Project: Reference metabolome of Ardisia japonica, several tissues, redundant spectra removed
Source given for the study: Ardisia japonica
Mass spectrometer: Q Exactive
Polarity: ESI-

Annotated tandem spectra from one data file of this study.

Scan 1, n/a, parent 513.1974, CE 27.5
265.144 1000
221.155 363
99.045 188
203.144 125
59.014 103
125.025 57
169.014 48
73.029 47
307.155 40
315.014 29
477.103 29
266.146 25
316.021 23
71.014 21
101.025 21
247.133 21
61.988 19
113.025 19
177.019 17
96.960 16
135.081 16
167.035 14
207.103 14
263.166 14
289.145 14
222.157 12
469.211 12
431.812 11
Main product ions: 265.144 C15H21O4-, 221.155 C14H21O2-, 99.045 C5H7O2-. Ion formula C24H33O12-; adduct and structure open.

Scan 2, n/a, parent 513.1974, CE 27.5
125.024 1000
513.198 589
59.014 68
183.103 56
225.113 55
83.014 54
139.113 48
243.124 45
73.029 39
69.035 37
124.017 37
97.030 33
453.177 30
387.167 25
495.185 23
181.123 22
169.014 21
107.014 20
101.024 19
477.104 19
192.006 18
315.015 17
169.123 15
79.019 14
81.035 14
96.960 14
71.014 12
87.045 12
Fragments: 225.113 C12H17O4-, 183.103 C10H15O3-, 139.113 C9H15O-, 125.024 C6H5O3-, 83.014 C4H3O2-, 59.014 C2H3O2-. C24H33O12-; most likely C24H34O12 as [M-H]-. No structure assigned.

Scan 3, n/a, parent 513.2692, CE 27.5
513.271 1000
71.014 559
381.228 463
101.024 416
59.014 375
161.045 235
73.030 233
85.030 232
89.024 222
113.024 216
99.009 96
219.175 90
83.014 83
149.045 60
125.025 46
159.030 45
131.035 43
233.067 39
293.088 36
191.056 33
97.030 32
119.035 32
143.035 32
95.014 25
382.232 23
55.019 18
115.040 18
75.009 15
Peaks explained: 381.228 C21H33O6-, 71.014 C3H3O2-. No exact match. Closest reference: a known compound, CC1(C)C2CC=C(COC3OC(COC4OCC(O)(CO)C4O)C(O)C(O)C3O)C1C2 ([M-H]- 445.2079), shifted by +68.0626 (+C5H8). So [M-H]- of C26H42O10.

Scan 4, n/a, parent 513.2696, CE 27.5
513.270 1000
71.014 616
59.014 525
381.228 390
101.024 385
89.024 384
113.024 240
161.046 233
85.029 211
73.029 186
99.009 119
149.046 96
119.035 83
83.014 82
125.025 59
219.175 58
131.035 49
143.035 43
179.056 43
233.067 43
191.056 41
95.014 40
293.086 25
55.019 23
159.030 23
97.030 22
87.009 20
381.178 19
Main product ions: 71.014 C3H3O2-, 59.014 C2H3O2-. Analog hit: a known compound | CC1(C)C2CC=C(COC3OC(COC4OCC(O)(CO)C4O)C(O)C(O)C3O)C1C2 | [M-H]- | delta +68.0626 | +C5H8. Formula C26H42O10, [M-H]-.

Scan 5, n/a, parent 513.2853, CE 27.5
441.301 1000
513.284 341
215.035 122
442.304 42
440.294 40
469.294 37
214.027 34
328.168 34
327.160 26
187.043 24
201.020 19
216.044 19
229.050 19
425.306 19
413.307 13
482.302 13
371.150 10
Peaks explained: 441.301 C28H41O4-, 215.035 C12H7O4-. C30H41O7-; most likely C30H42O7 as [M-H]-. No structure assigned.

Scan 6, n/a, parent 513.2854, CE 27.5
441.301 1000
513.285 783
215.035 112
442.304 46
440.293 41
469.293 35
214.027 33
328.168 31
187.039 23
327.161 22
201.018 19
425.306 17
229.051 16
Fragment formulas: 441.301 C28H41O4-, 215.035 C12H7O4-. C30H41O7-; most likely C30H42O7 as [M-H]-. No structure assigned.

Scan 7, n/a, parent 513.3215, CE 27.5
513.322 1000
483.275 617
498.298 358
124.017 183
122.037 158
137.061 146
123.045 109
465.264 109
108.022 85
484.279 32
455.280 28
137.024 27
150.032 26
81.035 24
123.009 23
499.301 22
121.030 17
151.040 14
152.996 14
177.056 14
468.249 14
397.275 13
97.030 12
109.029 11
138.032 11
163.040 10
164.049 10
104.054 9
Main product ions: 483.275 C29H39O6-, 465.264 C29H37O5-, 137.061 C8H9O2-, 123.045 C7H7O2-. C31H45O6-; most likely C31H46O6 as [M-H]-. No structure assigned.

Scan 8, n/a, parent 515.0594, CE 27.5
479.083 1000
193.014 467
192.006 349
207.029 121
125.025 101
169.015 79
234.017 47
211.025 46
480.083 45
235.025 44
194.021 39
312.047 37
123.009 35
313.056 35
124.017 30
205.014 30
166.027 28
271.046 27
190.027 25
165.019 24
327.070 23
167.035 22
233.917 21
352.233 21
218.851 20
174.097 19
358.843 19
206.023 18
11-o-Galloylbergenin, COc1c(O)cc2c(c1O)C1OC(COC(=O)c3cc(O)c(O)c(O)c3)C(O)C(O)C1OC2=O or a close isomer (C21H20O13, [M+Cl]-). Likely class: Benzene and substituted derivatives.
Chance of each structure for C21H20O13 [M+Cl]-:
11-o-Galloylbergenin, COc1c(O)cc2c(c1O)C1OC(COC(=O)c3cc(O)c(O)c(O)c3)C(O)C(O)C1OC2=O 0.39
4-o-Galloylbergenin, COc1c(O)cc2c(c1O)C1OC(CO)C(O)C(OC(=O)c3cc(O)c(O)c(O)c3)C1OC2=O 0.08
none of these 0.53

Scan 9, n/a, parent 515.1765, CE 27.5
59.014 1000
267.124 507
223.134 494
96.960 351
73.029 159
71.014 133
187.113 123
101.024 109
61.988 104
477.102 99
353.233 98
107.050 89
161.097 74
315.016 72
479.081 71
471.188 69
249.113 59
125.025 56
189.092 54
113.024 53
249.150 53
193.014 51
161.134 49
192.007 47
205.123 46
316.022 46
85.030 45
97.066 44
Fragments: 267.124 C14H19O5-, 223.134 C13H19O3-, 187.113 C13H15O-, 73.029 C3H5O2-, 71.014 C3H3O2-, 59.014 C2H3O2-. Ion formula C23H31O13-; adduct and structure open.

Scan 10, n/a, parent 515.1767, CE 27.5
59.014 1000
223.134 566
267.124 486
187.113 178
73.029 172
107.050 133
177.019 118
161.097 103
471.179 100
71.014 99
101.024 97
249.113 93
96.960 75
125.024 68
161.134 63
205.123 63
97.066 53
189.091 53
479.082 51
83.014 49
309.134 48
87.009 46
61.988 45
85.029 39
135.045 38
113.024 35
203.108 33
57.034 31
Main product ions: 267.124 C14H19O5-, 223.134 C13H19O3-, 187.113 C13H15O-, 59.014 C2H3O2-. Ion formula C23H31O13-; adduct and structure open.

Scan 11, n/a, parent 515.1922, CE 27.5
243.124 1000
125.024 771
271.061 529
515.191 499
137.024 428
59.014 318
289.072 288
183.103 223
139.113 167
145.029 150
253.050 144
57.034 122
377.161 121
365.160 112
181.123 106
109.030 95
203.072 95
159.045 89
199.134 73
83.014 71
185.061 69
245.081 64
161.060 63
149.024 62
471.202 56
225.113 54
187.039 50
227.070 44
Fragment formulas: 271.061 C15H11O5-, 243.124 C12H19O5-, 137.024 C7H5O3-, 125.024 C6H5O3-. Ion formula C27H31O10-; adduct and structure open.

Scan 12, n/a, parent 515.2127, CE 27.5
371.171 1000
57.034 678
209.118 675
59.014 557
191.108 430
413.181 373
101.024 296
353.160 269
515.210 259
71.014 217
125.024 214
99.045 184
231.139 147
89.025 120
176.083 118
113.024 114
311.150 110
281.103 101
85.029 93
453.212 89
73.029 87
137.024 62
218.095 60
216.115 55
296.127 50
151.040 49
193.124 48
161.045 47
Fragment formulas: 371.171 C18H27O8-, 209.118 C12H17O3-, 59.014 C2H3O2-, 57.034 C3H5O-. Best ion formula, uncertain: C24H35O12-.

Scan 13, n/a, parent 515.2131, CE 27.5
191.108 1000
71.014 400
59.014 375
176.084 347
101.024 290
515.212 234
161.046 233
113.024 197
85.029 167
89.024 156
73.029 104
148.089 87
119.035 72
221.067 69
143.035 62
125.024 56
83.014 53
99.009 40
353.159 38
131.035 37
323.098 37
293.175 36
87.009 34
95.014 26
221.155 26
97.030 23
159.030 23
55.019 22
Fragment formulas: 191.108 C12H15O2-, 101.024 C4H5O3-, 71.014 C3H3O2-, 59.014 C2H3O2-. C24H35O12-; most likely C24H36O12 as [M-H]-. No structure assigned.

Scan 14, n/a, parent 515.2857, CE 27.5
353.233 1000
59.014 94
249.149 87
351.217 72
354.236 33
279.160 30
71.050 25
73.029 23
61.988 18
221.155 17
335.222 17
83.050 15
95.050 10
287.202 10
Peaks explained: 353.233 C20H33O5-, 351.217 C20H31O5-, 249.149 C15H21O3-, 59.014 C2H3O2-. Ion formula C26H43O10-; adduct and structure open.

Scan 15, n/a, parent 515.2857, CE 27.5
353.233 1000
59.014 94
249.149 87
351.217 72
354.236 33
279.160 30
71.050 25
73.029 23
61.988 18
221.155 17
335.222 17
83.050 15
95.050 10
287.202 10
Fragment formulas: 353.233 C20H33O5-, 59.014 C2H3O2-. Ion formula C26H43O10-; adduct and structure open.

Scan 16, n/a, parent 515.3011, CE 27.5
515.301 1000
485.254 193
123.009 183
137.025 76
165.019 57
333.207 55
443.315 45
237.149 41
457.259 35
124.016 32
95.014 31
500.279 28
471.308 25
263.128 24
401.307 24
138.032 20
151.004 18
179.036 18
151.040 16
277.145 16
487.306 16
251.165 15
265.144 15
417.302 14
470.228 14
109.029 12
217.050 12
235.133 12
Assigned ions: 485.254 C28H37O7-, 457.259 C27H37O6-, 333.207 C20H29O4-, 237.149 C14H21O3-, 165.019 C8H5O4-, 137.025 C7H5O3-. C30H43O7-; most likely C30H44O7 as [M-H]-. No structure assigned.

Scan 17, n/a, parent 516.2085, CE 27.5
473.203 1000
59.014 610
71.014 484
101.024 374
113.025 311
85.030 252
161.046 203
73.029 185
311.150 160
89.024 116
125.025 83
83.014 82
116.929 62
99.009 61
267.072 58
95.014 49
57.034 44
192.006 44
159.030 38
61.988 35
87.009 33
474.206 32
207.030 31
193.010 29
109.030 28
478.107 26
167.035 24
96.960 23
Main product ions: 473.203 C22H33O11-, 101.024 C4H5O3-, 71.014 C3H3O2-, 59.014 C2H3O2-. Best ion formula, uncertain: C23H34NO12-.

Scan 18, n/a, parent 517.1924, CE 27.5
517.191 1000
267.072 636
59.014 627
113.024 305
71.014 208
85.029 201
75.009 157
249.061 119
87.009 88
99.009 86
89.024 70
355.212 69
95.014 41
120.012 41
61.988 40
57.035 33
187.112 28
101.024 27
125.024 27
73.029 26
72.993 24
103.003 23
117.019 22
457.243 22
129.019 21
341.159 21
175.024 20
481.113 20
Peaks explained: 267.072 C9H15O9-, 113.024 C5H5O3-, 85.029 C4H5O2-, 75.009 C2H3O3-, 71.014 C3H3O2-, 59.014 C2H3O2-. Ion formula C23H33O13-; adduct and structure open.

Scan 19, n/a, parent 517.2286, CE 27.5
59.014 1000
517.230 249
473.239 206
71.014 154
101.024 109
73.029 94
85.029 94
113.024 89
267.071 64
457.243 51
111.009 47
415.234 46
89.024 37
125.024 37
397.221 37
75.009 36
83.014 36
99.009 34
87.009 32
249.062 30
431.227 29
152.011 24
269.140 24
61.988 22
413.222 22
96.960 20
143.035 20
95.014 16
Assigned ions: 473.239 C23H37O10-, 71.014 C3H3O2-, 59.014 C2H3O2-. C24H37O12-; most likely C24H38O12 as [M-H]-. No structure assigned.

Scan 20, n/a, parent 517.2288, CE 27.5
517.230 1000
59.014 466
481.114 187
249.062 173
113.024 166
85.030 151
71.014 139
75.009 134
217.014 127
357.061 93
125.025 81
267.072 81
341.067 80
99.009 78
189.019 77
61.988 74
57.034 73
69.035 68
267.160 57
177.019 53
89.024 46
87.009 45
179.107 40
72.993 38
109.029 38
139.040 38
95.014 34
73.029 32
Fragments: 249.062 C9H13O8-, 113.024 C5H5O3-, 85.030 C4H5O2-, 59.014 C2H3O2-. Ion formula C24H37O12-; adduct and structure open.

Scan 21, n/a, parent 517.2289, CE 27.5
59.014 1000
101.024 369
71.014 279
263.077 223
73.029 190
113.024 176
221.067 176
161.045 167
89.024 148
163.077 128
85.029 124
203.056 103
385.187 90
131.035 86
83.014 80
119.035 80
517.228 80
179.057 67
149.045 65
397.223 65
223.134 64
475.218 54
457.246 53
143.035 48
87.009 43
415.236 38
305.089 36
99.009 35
Fragment formulas: 101.024 C4H5O3-, 73.029 C3H5O2-, 71.014 C3H3O2-, 59.014 C2H3O2-. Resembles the [M+HCOO]- spectrum of a known compound (CC1(C)C2CC=C(COC3OC(COC4OCC(O)(CO)C4O)C(O)C(O)C3O)C1C2, m/z 491.2134); the precursor differs by +C2H2. Likely C23H36O10, observed as [M+HCOO]-. Treat the relationship as a lead only.

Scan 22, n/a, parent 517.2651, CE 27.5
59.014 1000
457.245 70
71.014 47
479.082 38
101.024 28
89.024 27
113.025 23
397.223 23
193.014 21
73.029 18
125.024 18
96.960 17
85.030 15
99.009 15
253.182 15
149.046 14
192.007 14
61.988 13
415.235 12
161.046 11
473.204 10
Peaks explained: 457.245 C23H37O9-, 71.014 C3H3O2-, 59.014 C2H3O2-. Ion formula C25H41O11-; adduct and structure open.
